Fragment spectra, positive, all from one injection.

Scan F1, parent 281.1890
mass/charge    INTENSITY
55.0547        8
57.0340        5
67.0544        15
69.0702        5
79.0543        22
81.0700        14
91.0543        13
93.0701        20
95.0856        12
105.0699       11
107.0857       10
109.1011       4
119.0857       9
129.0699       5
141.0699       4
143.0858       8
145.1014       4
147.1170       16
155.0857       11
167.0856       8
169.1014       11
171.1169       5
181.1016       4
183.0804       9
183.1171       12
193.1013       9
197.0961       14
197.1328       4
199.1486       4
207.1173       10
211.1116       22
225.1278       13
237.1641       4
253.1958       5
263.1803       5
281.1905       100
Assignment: Best ion formula, uncertain: C20H25O+. (p = 0.80). It comes off at 271 s.
Assigned peaks: m/z 281.1905 C20H25O+ precursor; m/z 263.1803 C20H23+; m/z 253.1958 C19H25+; m/z 237.1641 C18H21+; m/z 225.1278 C16H17O+; m/z 211.1116 C15H15O+; m/z 207.1173 C16H15+; m/z 199.1486 C15H19+; m/z 197.1328 C15H17+; m/z 197.0961 C14H13O+; m/z 193.1013 C15H13+; m/z 183.1171 C14H15+; m/z 183.0804 C13H11O+; m/z 181.1016 C14H13+; m/z 171.1169 C13H15+; m/z 169.1014 C13H13+; m/z 167.0856 C13H11+; m/z 155.0857 C12H11+; m/z 147.1170 C11H15+; m/z 145.1014 C11H13+; m/z 143.0858 C11H11+; m/z 141.0699 C11H9+; m/z 129.0699 C10H9+; m/z 119.0857 C9H11+; m/z 109.1011 C8H13+; m/z 107.0857 C8H11+; m/z 105.0699 C8H9+; m/z 95.0856 C7H11+; m/z 93.0701 C7H9+; m/z 91.0543 C7H7+; m/z 81.0700 C6H9+; m/z 79.0543 C6H7+; m/z 69.0702 C5H9+; m/z 67.0544 C5H7+; m/z 57.0340 C3H5O+; m/z 55.0547 C4H7+

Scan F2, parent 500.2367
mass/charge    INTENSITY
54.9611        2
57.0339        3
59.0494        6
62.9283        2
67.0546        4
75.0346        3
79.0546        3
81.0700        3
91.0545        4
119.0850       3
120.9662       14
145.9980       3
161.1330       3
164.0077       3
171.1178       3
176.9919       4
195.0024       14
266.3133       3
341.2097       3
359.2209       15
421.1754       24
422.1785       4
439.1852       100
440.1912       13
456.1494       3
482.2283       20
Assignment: Unknown. It comes off at 275 s.

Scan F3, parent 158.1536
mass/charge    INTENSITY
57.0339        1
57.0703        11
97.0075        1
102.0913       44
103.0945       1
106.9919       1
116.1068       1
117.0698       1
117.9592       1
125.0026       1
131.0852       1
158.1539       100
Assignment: Ion C9H20NO+, likely [M+H]+ of C9H19NO; structure open. (p = 0.98). It comes off at 276 s.
Assigned peaks: m/z 158.1539 C9H20NO+ precursor; m/z 102.0913 C5H12NO+; m/z 57.0703 C4H9+

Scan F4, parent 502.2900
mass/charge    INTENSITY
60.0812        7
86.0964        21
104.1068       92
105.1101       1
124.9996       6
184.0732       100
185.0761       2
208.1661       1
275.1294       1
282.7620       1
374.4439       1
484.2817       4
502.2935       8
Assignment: Level 3: LPC 17:4 | C25H44NO7P | [M+H]+. It comes off at 276 s.
Assigned peaks: m/z 502.2935 C25H45NO7P+ precursor; m/z 484.2817 C25H43NO6P+; m/z 184.0732 C5H15NO4P+; m/z 124.9996 C2H6O4P+; m/z 104.1068 C5H14NO+; m/z 86.0964 C5H12N+; m/z 60.0812 C3H10N+

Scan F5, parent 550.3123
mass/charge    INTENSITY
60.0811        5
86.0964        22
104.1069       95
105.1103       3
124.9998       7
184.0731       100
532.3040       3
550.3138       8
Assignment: Composition C26H49NO9P+; not identified further. Likely class: Glycerophospholipids. (p = 0.93). It comes off at 279 s.
Assigned peaks: m/z 550.3138 C26H49NO9P+ precursor; m/z 184.0731 C5H15NO4P+; m/z 124.9998 C2H6O4P+; m/z 104.1069 C5H14NO+; m/z 86.0964 C5H12N+; m/z 60.0811 C3H10N+

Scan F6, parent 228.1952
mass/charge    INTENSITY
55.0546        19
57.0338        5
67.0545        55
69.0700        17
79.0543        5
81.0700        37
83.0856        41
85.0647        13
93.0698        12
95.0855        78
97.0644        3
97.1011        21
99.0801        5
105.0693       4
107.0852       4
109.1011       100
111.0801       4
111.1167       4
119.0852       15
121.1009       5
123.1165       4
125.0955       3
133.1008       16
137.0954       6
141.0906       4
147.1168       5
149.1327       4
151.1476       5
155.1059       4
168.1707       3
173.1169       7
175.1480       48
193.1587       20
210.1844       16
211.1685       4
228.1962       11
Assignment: Composition C13H26NO2+; not identified further. (p = 1.00). It comes off at 282 s.
Assigned peaks: m/z 228.1962 C13H26NO2+ precursor; m/z 211.1685 C13H23O2+; m/z 210.1844 C13H24NO+; m/z 193.1587 C13H21O+; m/z 175.1480 C13H19+; m/z 155.1059 C9H15O2+; m/z 151.1476 C11H19+; m/z 147.1168 C11H15+; m/z 133.1008 C10H13+; m/z 123.1165 C9H15+; m/z 121.1009 C9H13+; m/z 119.0852 C9H11+; m/z 111.1167 C8H15+; m/z 111.0801 C7H11O+; m/z 109.1011 C8H13+; m/z 105.0693 C8H9+; m/z 99.0801 C6H11O+; m/z 97.1011 C7H13+; m/z 95.0855 C7H11+; m/z 93.0698 C7H9+; m/z 85.0647 C5H9O+; m/z 83.0856 C6H11+; m/z 81.0700 C6H9+; m/z 79.0543 C6H7+; m/z 69.0700 C5H9+; m/z 67.0545 C5H7+; m/z 57.0338 C3H5O+; m/z 55.0546 C4H7+

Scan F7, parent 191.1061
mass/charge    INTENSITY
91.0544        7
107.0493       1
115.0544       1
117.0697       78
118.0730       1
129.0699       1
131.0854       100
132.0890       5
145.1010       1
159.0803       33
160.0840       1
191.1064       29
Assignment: Composition C12H15O2+; not identified further. (p = 1.00). It comes off at 284 s.
Assigned peaks: m/z 191.1064 C12H15O2+ precursor; m/z 159.0803 C11H11O+; m/z 131.0854 C10H11+; m/z 117.0697 C9H9+; m/z 91.0544 C7H7+

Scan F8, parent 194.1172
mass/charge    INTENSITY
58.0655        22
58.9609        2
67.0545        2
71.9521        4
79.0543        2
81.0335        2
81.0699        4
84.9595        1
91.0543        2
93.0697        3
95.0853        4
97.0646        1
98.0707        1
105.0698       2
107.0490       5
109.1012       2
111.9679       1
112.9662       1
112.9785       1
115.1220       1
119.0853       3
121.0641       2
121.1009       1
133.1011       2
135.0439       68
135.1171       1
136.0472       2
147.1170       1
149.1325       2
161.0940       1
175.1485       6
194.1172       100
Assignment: Composition C11H16NO2+; not identified further. (p = 1.00). It comes off at 285 s.
Structure candidates for C11H16NO2 [M]+, most likely first: (4-carboxyphenyl)methyl-trimethylazanium, C[N+](C)(C)Cc1ccc(C(=O)O)cc1 0.30; something else 0.70
Assigned peaks: m/z 194.1172 C11H16NO2+ precursor; m/z 135.0439 C8H7O2+; m/z 119.0853 C9H11+; m/z 107.0490 C7H7O+; m/z 95.0853 C7H11+; m/z 93.0697 C7H9+; m/z 81.0699 C6H9+; m/z 58.0655 C3H8N+

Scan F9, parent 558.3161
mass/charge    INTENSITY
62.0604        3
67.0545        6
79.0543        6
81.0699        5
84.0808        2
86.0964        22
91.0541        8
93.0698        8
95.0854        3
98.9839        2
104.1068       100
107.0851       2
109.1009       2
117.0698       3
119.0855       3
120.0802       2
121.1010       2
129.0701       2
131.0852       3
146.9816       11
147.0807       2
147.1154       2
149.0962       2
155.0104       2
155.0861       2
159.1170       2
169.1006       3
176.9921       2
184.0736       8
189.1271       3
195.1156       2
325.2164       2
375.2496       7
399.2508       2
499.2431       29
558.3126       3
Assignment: Ion C26H50NNaO8P+, likely [M+Na]+ of C26H50NO8P; structure open. Likely class: Glycerophospholipids. (p = 0.93). It comes off at 286 s.
Assigned peaks: m/z 558.3126 C26H50NNaO8P+ precursor; m/z 499.2431 C23H41NaO8P+; m/z 375.2496 C21H36NaO4+; m/z 146.9816 C2H5NaO4P+; m/z 104.1068 C5H14NO+; m/z 93.0698 C7H9+; m/z 91.0541 C7H7+; m/z 86.0964 C5H12N+; m/z 81.0699 C6H9+; m/z 79.0543 C6H7+; m/z 67.0545 C5H7+

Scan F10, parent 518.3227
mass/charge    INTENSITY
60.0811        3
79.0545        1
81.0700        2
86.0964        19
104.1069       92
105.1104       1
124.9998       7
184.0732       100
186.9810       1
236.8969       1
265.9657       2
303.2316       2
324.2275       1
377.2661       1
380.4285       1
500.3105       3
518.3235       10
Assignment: lysophosphatidylcholine; LPC 18:3; C26H48NO7P; [M+H]+. It comes off at 287 s.
Assigned peaks: m/z 518.3235 C26H49NO7P+ precursor; m/z 184.0732 C5H15NO4P+; m/z 124.9998 C2H6O4P+; m/z 104.1069 C5H14NO+; m/z 86.0964 C5H12N+

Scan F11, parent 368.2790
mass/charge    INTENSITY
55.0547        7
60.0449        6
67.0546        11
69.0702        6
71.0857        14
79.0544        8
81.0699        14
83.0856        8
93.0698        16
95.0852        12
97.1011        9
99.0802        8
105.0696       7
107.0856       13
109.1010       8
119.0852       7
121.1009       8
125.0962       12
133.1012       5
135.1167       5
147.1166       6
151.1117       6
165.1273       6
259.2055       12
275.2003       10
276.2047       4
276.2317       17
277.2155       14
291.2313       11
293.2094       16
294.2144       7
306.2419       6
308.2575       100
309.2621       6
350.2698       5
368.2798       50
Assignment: Composition C21H38NO4+; not identified further. (p = 0.98). It comes off at 289 s.
Assigned peaks: m/z 368.2798 C21H38NO4+ precursor; m/z 350.2698 C21H36NO3+; m/z 308.2575 C19H34NO2+; m/z 306.2419 C19H32NO2+; m/z 291.2313 C19H31O2+; m/z 277.2155 C18H29O2+; m/z 276.2317 C18H30NO+; m/z 275.2003 C18H27O2+; m/z 259.2055 C18H27O+; m/z 165.1273 C11H17O+; m/z 151.1117 C10H15O+; m/z 147.1166 C11H15+; m/z 135.1167 C10H15+; m/z 133.1012 C10H13+; m/z 125.0962 C8H13O+; m/z 121.1009 C9H13+; m/z 119.0852 C9H11+; m/z 109.1010 C8H13+; m/z 107.0856 C8H11+; m/z 105.0696 C8H9+; m/z 99.0802 C6H11O+; m/z 97.1011 C7H13+; m/z 95.0852 C7H11+; m/z 93.0698 C7H9+; m/z 83.0856 C6H11+; m/z 81.0699 C6H9+; m/z 79.0544 C6H7+; m/z 71.0857 C5H11+; m/z 69.0702 C5H9+; m/z 67.0546 C5H7+; m/z 60.0449 C2H6NO+; m/z 55.0547 C4H7+

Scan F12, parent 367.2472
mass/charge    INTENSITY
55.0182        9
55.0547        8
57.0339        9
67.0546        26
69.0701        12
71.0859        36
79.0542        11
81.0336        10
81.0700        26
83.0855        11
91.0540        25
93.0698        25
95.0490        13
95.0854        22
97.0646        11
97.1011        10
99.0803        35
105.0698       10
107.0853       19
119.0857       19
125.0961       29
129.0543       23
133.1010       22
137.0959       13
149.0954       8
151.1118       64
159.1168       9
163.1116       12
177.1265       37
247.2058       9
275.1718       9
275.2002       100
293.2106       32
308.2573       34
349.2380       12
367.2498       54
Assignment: No confident match or formula. It comes off at 291 s.

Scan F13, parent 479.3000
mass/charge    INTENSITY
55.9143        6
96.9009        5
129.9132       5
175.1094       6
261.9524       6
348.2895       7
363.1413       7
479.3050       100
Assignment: No annotation. It comes off at 294 s.

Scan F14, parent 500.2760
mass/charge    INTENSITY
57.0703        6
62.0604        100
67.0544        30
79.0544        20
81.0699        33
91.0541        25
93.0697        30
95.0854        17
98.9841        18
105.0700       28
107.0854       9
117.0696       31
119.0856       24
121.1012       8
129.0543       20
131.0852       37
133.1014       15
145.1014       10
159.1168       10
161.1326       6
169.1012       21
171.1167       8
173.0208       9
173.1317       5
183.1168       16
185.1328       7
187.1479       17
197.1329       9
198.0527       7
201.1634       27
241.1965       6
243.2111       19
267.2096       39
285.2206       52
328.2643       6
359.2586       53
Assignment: LPE 20:5, C25H42NO7P, [M+H]+; lysophosphatidylethanolamine by its class-specific fragments. Double-bond position and branching are not determined. It comes off at 295 s.
Assigned peaks: m/z 359.2586 C23H35O3+; m/z 328.2643 C22H34NO+; m/z 285.2206 C20H29O+; m/z 267.2096 C20H27+; m/z 243.2111 C18H27+; m/z 201.1634 C15H21+; m/z 198.0527 C5H13NO5P+; m/z 197.1329 C15H17+; m/z 187.1479 C14H19+; m/z 185.1328 C14H17+; m/z 183.1168 C14H15+; m/z 173.1317 C13H17+; m/z 173.0208 C3H10O6P+; m/z 171.1167 C13H15+; m/z 169.1012 C13H13+; m/z 161.1326 C12H17+; m/z 159.1168 C12H15+; m/z 145.1014 C11H13+; m/z 133.1014 C10H13+; m/z 131.0852 C10H11+; m/z 129.0543 C6H9O3+; m/z 121.1012 C9H13+; m/z 119.0856 C9H11+; m/z 117.0696 C9H9+; m/z 107.0854 C8H11+; m/z 105.0700 C8H9+; m/z 98.9841 H4O4P+; m/z 95.0854 C7H11+; m/z 93.0697 C7H9+; m/z 91.0541 C7H7+; m/z 81.0699 C6H9+; m/z 79.0544 C6H7+; m/z 67.0544 C5H7+; m/z 62.0604 C2H8NO+; m/z 57.0703 C4H9+

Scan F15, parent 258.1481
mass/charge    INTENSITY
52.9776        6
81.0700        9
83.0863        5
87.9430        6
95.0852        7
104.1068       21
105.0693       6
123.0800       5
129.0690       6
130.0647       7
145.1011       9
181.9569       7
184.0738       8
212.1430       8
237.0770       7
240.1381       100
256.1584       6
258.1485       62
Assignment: Composition C16H20NO2+; not identified further. (p = 0.95). It comes off at 296 s.
Assigned peaks: m/z 258.1485 C16H20NO2+ precursor; m/z 240.1381 C16H18NO+; m/z 212.1430 C15H18N+; m/z 145.1011 C11H13+; m/z 130.0647 C9H8N+; m/z 129.0690 C10H9+; m/z 123.0800 C8H11O+; m/z 105.0693 C8H9+; m/z 104.1068 C5H14NO+; m/z 95.0852 C7H11+; m/z 83.0863 C6H11+; m/z 81.0700 C6H9+

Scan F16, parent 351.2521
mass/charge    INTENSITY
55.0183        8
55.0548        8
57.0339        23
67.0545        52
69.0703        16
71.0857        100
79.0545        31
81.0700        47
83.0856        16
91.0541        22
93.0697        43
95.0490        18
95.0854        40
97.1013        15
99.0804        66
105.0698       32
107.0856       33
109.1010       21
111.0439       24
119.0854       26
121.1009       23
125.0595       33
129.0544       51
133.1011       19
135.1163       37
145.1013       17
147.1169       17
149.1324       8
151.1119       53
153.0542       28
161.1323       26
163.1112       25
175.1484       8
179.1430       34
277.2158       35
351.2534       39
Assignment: Composition C21H35O4+; not identified further. (p = 1.00). It comes off at 296 s.
Assigned peaks: m/z 351.2534 C21H35O4+ precursor; m/z 277.2158 C18H29O2+; m/z 179.1430 C12H19O+; m/z 175.1484 C13H19+; m/z 163.1112 C11H15O+; m/z 161.1323 C12H17+; m/z 153.0542 C8H9O3+; m/z 151.1119 C10H15O+; m/z 149.1324 C11H17+; m/z 147.1169 C11H15+; m/z 145.1013 C11H13+; m/z 135.1163 C10H15+; m/z 133.1011 C10H13+; m/z 129.0544 C6H9O3+; m/z 125.0595 C7H9O2+; m/z 121.1009 C9H13+; m/z 119.0854 C9H11+; m/z 111.0439 C6H7O2+; m/z 109.1010 C8H13+; m/z 107.0856 C8H11+; m/z 105.0698 C8H9+; m/z 99.0804 C6H11O+; m/z 97.1013 C7H13+; m/z 95.0854 C7H11+; m/z 95.0490 C6H7O+; m/z 93.0697 C7H9+; m/z 91.0541 C7H7+; m/z 83.0856 C6H11+; m/z 81.0700 C6H9+; m/z 79.0545 C6H7+; m/z 71.0857 C5H11+; m/z 69.0703 C5H9+; m/z 67.0545 C5H7+; m/z 57.0339 C3H5O+; m/z 55.0548 C4H7+; m/z 55.0183 C3H3O+

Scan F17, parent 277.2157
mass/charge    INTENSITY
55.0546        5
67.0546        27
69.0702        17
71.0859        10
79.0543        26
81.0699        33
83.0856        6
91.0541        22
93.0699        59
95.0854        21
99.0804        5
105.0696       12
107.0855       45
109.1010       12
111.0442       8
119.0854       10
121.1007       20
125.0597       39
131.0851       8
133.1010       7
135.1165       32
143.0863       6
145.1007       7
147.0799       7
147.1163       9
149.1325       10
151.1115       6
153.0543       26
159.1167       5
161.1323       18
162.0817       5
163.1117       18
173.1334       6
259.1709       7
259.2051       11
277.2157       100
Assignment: Composition C18H29O2+; not identified further. (p = 1.00) Co-elutes with F16, which gives this ion as a fragment: possibly formed in the source. It comes off at 296 s.
Assigned peaks: m/z 277.2157 C18H29O2+ precursor; m/z 259.2051 C18H27O+; m/z 163.1117 C11H15O+; m/z 161.1323 C12H17+; m/z 159.1167 C12H15+; m/z 151.1115 C10H15O+; m/z 149.1325 C11H17+; m/z 147.1163 C11H15+; m/z 147.0799 C10H11O+; m/z 145.1007 C11H13+; m/z 143.0863 C11H11+; m/z 135.1165 C10H15+; m/z 133.1010 C10H13+; m/z 131.0851 C10H11+; m/z 125.0597 C7H9O2+; m/z 121.1007 C9H13+; m/z 119.0854 C9H11+; m/z 111.0442 C6H7O2+; m/z 109.1010 C8H13+; m/z 107.0855 C8H11+; m/z 105.0696 C8H9+; m/z 99.0804 C6H11O+; m/z 95.0854 C7H11+; m/z 93.0699 C7H9+; m/z 91.0541 C7H7+; m/z 83.0856 C6H11+; m/z 81.0699 C6H9+; m/z 79.0543 C6H7+; m/z 71.0859 C5H11+; m/z 69.0702 C5H9+; m/z 67.0546 C5H7+; m/z 55.0546 C4H7+

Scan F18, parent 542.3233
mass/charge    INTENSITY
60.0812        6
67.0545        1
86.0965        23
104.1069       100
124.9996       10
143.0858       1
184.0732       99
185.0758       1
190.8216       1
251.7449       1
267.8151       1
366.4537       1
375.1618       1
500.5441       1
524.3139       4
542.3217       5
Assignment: Lipid: LPC 20:5 (C28H48NO7P, [M+H]+). It comes off at 301 s.
Assigned peaks: m/z 542.3217 C28H49NO7P+ precursor; m/z 524.3139 C28H47NO6P+; m/z 184.0732 C5H15NO4P+; m/z 124.9996 C2H6O4P+; m/z 104.1069 C5H14NO+; m/z 86.0965 C5H12N+; m/z 60.0812 C3H10N+

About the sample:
Organism or sample type: Mus musculus
Instrument: Q Exactive
Preparation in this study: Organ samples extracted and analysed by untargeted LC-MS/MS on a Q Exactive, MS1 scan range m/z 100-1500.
Sex: female
Material: blood
Data set: ABX 3D Mouse Plates 22-28
Keywords: 3DMouse
